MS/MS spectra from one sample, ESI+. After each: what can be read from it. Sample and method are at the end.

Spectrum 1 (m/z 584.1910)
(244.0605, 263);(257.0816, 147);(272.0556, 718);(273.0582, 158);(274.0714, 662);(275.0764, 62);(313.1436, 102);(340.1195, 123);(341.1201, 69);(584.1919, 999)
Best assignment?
The ion is C33H30NO9+. Retention time: 7.9 min.

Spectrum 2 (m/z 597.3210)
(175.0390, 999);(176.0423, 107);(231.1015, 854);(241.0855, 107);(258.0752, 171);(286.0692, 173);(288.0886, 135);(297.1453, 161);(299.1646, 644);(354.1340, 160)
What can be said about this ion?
The ion is C38H45O6+. Retention time: 8.2 min.

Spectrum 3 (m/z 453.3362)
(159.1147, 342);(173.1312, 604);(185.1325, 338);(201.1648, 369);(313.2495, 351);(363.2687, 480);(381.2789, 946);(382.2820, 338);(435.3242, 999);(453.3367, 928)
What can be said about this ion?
Fragment formulas: 435.3242 C30H43O2+, 381.2789 C26H37O2+, 363.2687 C26H35O+, 173.1312 C13H17+. The ion is C30H45O3+. Retention time: 8.7 min.
Candidates, with the chance of each: Melianodiol, CC(C)(O)C(O)C1CC(C2CCC3(C)C4=CCC5C(C)(C)C(=O)CCC5(C)C4CCC23C)C(O)O1 as [M+H-2H2O]+ 0.06; CC1(C)OC1C1CC(C2CCC3(C)C4=CCC5C(C)(C)C(=O)CCC5(C)C4CCC23C)C(O)O1 as [M+H-H2O]+ 0.05; not listed 0.89

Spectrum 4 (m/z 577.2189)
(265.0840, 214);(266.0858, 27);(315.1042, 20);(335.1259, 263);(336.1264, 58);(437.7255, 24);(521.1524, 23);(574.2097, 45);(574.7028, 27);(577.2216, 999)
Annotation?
Ion C34H34NaO7+, likely [M+Na]+ of C34H34O7; structure open. Retention time: 9.6 min.
Candidates for C34H34O7 [M+Na]+, with the chance of each: C=CC(C)(C)c1c2c3c(c4ccc(=O)oc14)OC(C)(C=Cc1c(OC)ccc4ccc(=O)oc14)CC3CC(C)(C)O2 0.12; C=CC(C)(C)c1c2c3c(c4ccc(=O)oc14)OC(C)(C=Cc1cc4ccc(=O)oc4cc1OC)CC3CC(C)(C)O2 (in silico) 0.07; not listed 0.81

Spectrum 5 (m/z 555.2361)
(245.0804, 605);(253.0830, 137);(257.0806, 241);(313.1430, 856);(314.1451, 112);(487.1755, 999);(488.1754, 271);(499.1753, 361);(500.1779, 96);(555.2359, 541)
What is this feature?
Peaks explained: 487.1755 C29H27O7+, 313.1430 C19H21O4+. Ion C34H35O7+, likely [M+H]+ of C34H34O7; structure open. Retention time: 9.6 min.

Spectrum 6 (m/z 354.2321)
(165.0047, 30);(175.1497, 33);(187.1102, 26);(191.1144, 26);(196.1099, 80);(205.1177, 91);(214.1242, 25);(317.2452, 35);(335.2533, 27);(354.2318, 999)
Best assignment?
No confident match or formula. Retention time: 9.7 min.

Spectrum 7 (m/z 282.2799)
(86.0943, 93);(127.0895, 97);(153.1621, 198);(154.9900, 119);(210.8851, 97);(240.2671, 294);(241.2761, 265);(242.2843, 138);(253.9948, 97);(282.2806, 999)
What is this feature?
No confident match or formula. Retention time: 13.7 min.

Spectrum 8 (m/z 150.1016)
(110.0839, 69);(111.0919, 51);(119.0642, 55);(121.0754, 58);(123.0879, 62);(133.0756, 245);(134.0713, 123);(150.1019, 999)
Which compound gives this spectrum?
Assigned ions: 134.0713 C7H8N3+, 133.0756 C8H9N2+, 121.0754 C7H9N2+, 111.0919 C6H11N2+. Ion C8H12N3+, likely [M+H]+ of C8H11N3; structure open. Retention time: 14.6 min.

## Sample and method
Organism: Citrus sinensis
Acquired on: maXis 4G
Preparation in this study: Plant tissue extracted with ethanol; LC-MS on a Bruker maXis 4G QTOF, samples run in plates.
Health: Sick
Material: Roots
Genotype: rootstock: Swingle
Hlb disease rating: 4
Strain: Valencia
Title: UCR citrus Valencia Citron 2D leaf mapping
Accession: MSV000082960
